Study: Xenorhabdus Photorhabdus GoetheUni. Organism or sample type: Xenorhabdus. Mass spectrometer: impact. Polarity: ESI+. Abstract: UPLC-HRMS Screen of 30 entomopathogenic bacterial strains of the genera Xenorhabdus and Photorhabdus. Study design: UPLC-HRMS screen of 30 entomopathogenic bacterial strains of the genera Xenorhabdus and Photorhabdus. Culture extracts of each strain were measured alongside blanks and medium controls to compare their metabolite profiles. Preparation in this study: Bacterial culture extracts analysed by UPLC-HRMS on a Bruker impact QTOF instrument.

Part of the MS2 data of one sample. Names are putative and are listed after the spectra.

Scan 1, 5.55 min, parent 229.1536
129.1003 → 100
95.0835 → 42 C7H11+
115.0854 → 35 C5H11N2O+
130.0846 → 13 C6H12NO2+
112.0739 → 13 C6H10NO+
139.0850 → 9 C7H11N2O+
101.1056 → 8 C5H13N2+
97.0746 → 7 C5H9N2+
114.0903 → 6 C6H12NO+
111.0893 → 6 C6H11N2+
205.1319 → 6
147.1111 → 5 C6H15N2O2+
144.0802 → 5 C10H10N+
130.0640 → 5 C9H8N+
Scan 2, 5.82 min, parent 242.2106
98.0945 → 100 C6H12N+
124.1105 → 56 C8H14N+
206.1897 → 53 C14H24N+
224.2006 → 52 C14H26NO+
207.1739 → 29 C14H23O+
242.2108 → 29 C14H28NO2+ (precursor)
109.0993 → 25 C8H13+
126.0895 → 12 C7H12NO+
134.0949 → 8
122.0947 → 8 C8H12N+
204.1744 → 8
96.0789 → 7 C6H10N+
225.2041 → 7
100.0739 → 7 C5H10NO+
Scan 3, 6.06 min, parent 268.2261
96.0787 → 100 C6H10N+
95.0835 → 30 C7H11+
129.1007 → 16
122.0946 → 14 C8H12N+
221.1885 → 10 C15H25O+
268.2273 → 9 C16H30NO2+ (precursor)
232.2053 → 8 C16H26N+
97.0822 → 8
250.2151 → 5 C16H28NO+
137.1313 → 5 C10H17+
105.0680 → 5 C8H9+
124.1113 → 4 C8H14N+
111.0785 → 4 C7H11O+
252.2313 → 4
Scan 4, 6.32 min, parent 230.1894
230.1900 → 100 C16H24N+ (precursor)
117.0557 → 45
118.0635 → 36 C8H8N+
130.0635 → 33 C9H8N+
131.0713 → 17
132.0792 → 17 C9H10N+
144.0794 → 15 C10H10N+
146.0952 → 13 C10H12N+
106.0637 → 12 C7H8N+
95.0838 → 10 C7H11+
120.0795 → 10 C8H10N+
119.0705 → 9
129.1010 → 8
145.0874 → 5
Scan 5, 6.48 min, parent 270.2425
96.0789 → 100 C6H10N+
95.0837 → 28 C7H11+
122.0949 → 13 C8H12N+
268.2266 → 10
98.0947 → 8 C6H12N+
232.2054 → 7
97.0820 → 7
252.2320 → 6 C16H30NO+
234.2210 → 6 C16H28N+
250.2162 → 5
124.0740 → 4 C7H10NO+
124.1106 → 4 C8H14N+
126.0905 → 3
235.2056 → 3
Scan 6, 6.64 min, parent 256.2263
98.0948 → 100 C6H12N+
124.1106 → 68 C8H14N+
220.2056 → 64 C15H26N+
238.2160 → 64 C15H28NO+
256.2261 → 38 C15H30NO2+ (precursor)
221.1891 → 35 C15H25O+
239.2191 → 12
137.0950 → 12 C9H13O+
96.0793 → 11 C6H10N+
218.1897 → 10
95.0840 → 9 C7H11+
100.0738 → 9 C5H10NO+
126.0899 → 9 C7H12NO+
125.1143 → 9
Scan 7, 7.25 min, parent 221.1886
95.0838 → 100 C7H11+
123.0790 → 71 C8H11O+
105.0681 → 50 C8H9+
95.0471 → 49 C6H7O+
97.0622 → 40 C6H9O+
107.0840 → 32 C8H11+
109.0625 → 27 C7H9O+
119.0837 → 22 C9H11+
109.0988 → 17 C8H13+
137.0948 → 14 C9H13O+
103.0524 → 13 C8H7+
221.1894 → 13 C15H25O+ (precursor)
96.0552 → 10
133.0980 → 10
Scan 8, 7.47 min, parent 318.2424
300.2319 → 100 C20H30NO+
98.0949 → 75 C6H12N+
124.1107 → 63 C8H14N+
318.2417 → 62 C20H32NO2+ (precursor)
282.2213 → 50 C20H28N+
283.2055 → 45 C20H27O+
96.0788 → 38 C6H10N+
221.1900 → 38 C15H25O+
117.0683 → 32 C9H9+
105.0679 → 27 C8H9+
301.2349 → 25
95.0835 → 18 C7H11+
122.0954 → 18 C8H12N+
129.1014 → 18
Scan 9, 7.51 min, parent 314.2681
221.1894 → 100 C15H25O+
282.2418 → 35 C17H32NO2+
96.0790 → 26 C6H10N+
95.0838 → 23 C7H11+
314.2681 → 20 C18H36NO3+ (precursor)
122.0950 → 18 C8H12N+
222.1930 → 17
300.2318 → 15
114.0894 → 14 C6H12NO+
98.0951 → 13 C6H12N+
232.2057 → 12 C16H26N+
124.1101 → 11 C8H14N+
250.2161 → 10 C16H28NO+
264.2315 → 9 C17H30NO+
Scan 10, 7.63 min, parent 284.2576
252.2318 → 100 C16H30NO+
124.1107 → 87 C8H14N+
234.2210 → 66 C16H28N+
235.2053 → 60 C16H27O+
284.2579 → 30 C17H34NO2+ (precursor)
98.0947 → 24 C6H12N+
172.9835 → 18
253.2347 → 17
95.0837 → 17 C7H11+
137.0948 → 13 C9H13O+
100.0737 → 11 C5H10NO+
236.2089 → 10
122.0950 → 8 C8H12N+
125.1137 → 8
Scan 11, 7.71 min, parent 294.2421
258.2212 → 100 C18H28N+
122.0587 → 38 C7H8NO+
276.2312 → 25 C18H30NO+
259.2233 → 21
120.0792 → 19 C8H10N+
96.0793 → 14 C6H10N+
118.0634 → 14 C8H8N+
106.0638 → 11 C7H8N+
129.1003 → 10
95.0838 → 8 C7H11+
132.0804 → 8 C9H10N+
294.2419 → 8 C18H32NO2+ (precursor)
117.0566 → 8
130.0632 → 6 C9H8N+
Scan 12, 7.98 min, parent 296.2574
98.0947 → 100 C6H12N+
278.2473 → 83 C18H32NO+
124.1108 → 51 C8H14N+
296.2584 → 42 C18H34NO2+ (precursor)
134.0946 → 38 C9H12N+
260.2361 → 34 C18H30N+
95.0832 → 27 C7H11+
96.0791 → 18 C6H10N+
261.2217 → 17 C18H29O+
279.2501 → 16
221.1902 → 10 C15H25O+
105.0688 → 10 C8H9+
126.0896 → 9 C7H12NO+
135.1016 → 8
Scan 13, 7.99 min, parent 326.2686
96.0789 → 100 C6H10N+
247.2049 → 45 C17H27O+
128.1055 → 39 C7H14NO+
294.2419 → 28 C18H32NO2+
163.1471 → 17 C12H19+
95.0836 → 15 C7H11+
121.0994 → 13 C9H13+
107.0837 → 13 C8H11+
122.0961 → 12 C8H12N+
326.2677 → 11 C19H36NO3+ (precursor)
276.2325 → 9 C18H30NO+
296.2569 → 8 C18H34NO2+
97.0827 → 8
129.1019 → 7
Scan 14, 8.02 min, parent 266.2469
234.2213 → 100 C16H28N+
124.1105 → 59 C8H14N+
96.0792 → 35 C6H10N+
266.2473 → 34 C17H32NO+ (precursor)
95.0837 → 25 C7H11+
252.2318 → 23 C16H30NO+
122.0947 → 21 C8H12N+
235.2062 → 17
235.2252 → 16
136.1104 → 16 C9H14N+
248.2371 → 15 C17H30N+
137.0945 → 11 C9H13O+
98.0942 → 11 C6H12N+
134.0948 → 9 C9H12N+
Scan 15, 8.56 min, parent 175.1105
142.0751 → 100
141.0699 → 82 C11H9+
129.0684 → 73 C10H9+
128.0606 → 62
115.0524 → 56 C9H7+
105.0686 → 55 C8H9+
133.0621 → 48 C9H9O+
116.0576 → 32
103.0517 → 32 C8H7+
119.0475 → 21 C8H7O+
105.0355 → 21
147.0761 → 21
107.0467 → 19 C7H7O+
131.0883 → 17
Scan 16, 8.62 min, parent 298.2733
280.2628 → 100 C18H34NO+
262.2523 → 78 C18H32N+
98.0945 → 78 C6H12N+
124.1105 → 68 C8H14N+
298.2735 → 53 C18H36NO2+ (precursor)
263.2362 → 46 C18H31O+
95.0838 → 17 C7H11+
281.2667 → 16
100.0738 → 15 C5H10NO+
137.0950 → 13 C9H13O+
126.0901 → 12 C7H12NO+
109.0999 → 10 C8H13+
264.2405 → 8
122.0946 → 8 C8H12N+
Scan 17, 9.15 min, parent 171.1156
128.0606 → 100
141.0684 → 63 C11H9+
142.0761 → 33
143.0842 → 28 C11H11+
115.0526 → 26 C9H7+
129.0671 → 21 C10H9+
155.0590 → 18
127.0527 → 9 C10H7+
156.0923 → 9
130.0710 → 3
155.0829 → 3
116.0557 → 3
144.0874 → 3
105.0680 → 2
Scan 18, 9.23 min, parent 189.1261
105.0678 → 100 C8H9+
128.0618 → 80
133.0629 → 77 C9H9O+
143.0849 → 42 C11H11+
103.0526 → 37 C8H7+
129.0681 → 31
141.0692 → 27 C11H9+
115.0521 → 20 C9H7+
132.0552 → 18
147.0797 → 16 C10H11O+
106.0726 → 13
116.0573 → 12
107.0474 → 10 C7H7O+
146.1019 → 10
Scan 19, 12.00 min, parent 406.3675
406.3672 → 100 C26H48NO2+ (precursor)
260.2367 → 28 C18H30N+
258.2209 → 17
250.2159 → 11 C16H28NO+
388.3574 → 11 C26H46NO+
194.1898 → 8 C13H24N+
261.2404 → 7
389.3605 → 5
251.2198 → 3
259.2243 → 2
262.2166 → 2 C17H28NO+
234.2191 → 2 C16H28N+
172.1121 → 2 C12H14N+
160.1111 → 1 C11H14N+
Scan 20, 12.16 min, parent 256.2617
256.2631 → 100 C16H34NO+ (precursor)
102.0894 → 17 C5H12NO+
183.0904 → 5
236.2366 → 4
116.1047 → 3 C6H14NO+
254.2485 → 2
120.0790 → 2
95.0837 → 2 C7H11+
110.0948 → 2 C7H12N+
121.0993 → 2 C9H13+
130.1219 → 2 C7H16NO+
137.0948 → 2
124.1122 → 2 C8H14N+
237.2392 → 2
Scan 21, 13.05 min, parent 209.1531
95.0841 → 100 C7H11+
107.0837 → 75 C8H11+
105.0684 → 63 C8H9+
119.0833 → 33 C9H11+
131.0841 → 32 C10H11+
173.1328 → 30 C13H17+
119.0593 → 30
121.0996 → 29 C9H13+
191.1450 → 26
117.0684 → 22
114.0896 → 18
147.1153 → 18 C11H15+
95.0497 → 17 C6H7O+
183.1510 → 17

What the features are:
1 (229.1536): The ion is C11H21N2O3+.
2 (242.2106): Likely formula C14H27NO2 ([M+H]+, ion C14H28NO2+).
3 (268.2261): The ion is C16H30NO2+.
4 (230.1894): The ion is C16H24N+.
5 (270.2425): Likely formula C16H31NO2 ([M+H]+, ion C16H32NO2+).
6 (256.2263): Likely formula C15H29NO2 ([M+H]+, ion C15H30NO2+).
7 (221.1886): The ion is C15H25O+.
8 (318.2424): Likely formula C20H31NO2 ([M+H]+, ion C20H32NO2+).
9 (314.2681): Likely formula C18H35NO3 ([M+H]+, ion C18H36NO3+).
10 (284.2576): Likely formula C17H33NO2 ([M+H]+, ion C17H34NO2+).
11 (294.2421): Likely formula C18H31NO2 ([M+H]+, ion C18H32NO2+).
12 (296.2574): Likely formula C18H33NO2 ([M+H]+, ion C18H34NO2+).
13 (326.2686): Likely formula C19H35NO3 ([M+H]+, ion C19H36NO3+).
14 (266.2469): The ion is C17H32NO+.
15 (175.1105): The ion is C12H15O+.
16 (298.2733): Likely formula C18H35NO2 ([M+H]+, ion C18H36NO2+).
Possible structures for C18H35NO2 [M+H]+ (probability): Streptoaminal-9n, CCCCCCCCCC1CC(O)CC2(CCCCN2)O1 (0.07); Streptoaminal-9i, CC(C)CCCCCCC1CC(O)CC2(CCCCN2)O1 (0.05); other (0.88)
17 (171.1156): The ion is C13H15+.
18 (189.1261): The ion is C13H17O+.
19 (406.3675): Best ion formula, uncertain: C26H48NO2+.
20 (256.2617): Likely formula C16H33NO ([M+H]+, ion C16H34NO+). Class: Fatty Acyls.
21 (209.1531): The ion is C13H21O2+.
Possible structures for C13H20O2 [M+H]+ (probability): CC(=O)C=CC12OC1(C)CCCC2(C)C (0.24); CC1CC=C2C(C)(C)CC(=O)CC2(C)O1 (0.05); other (0.71)
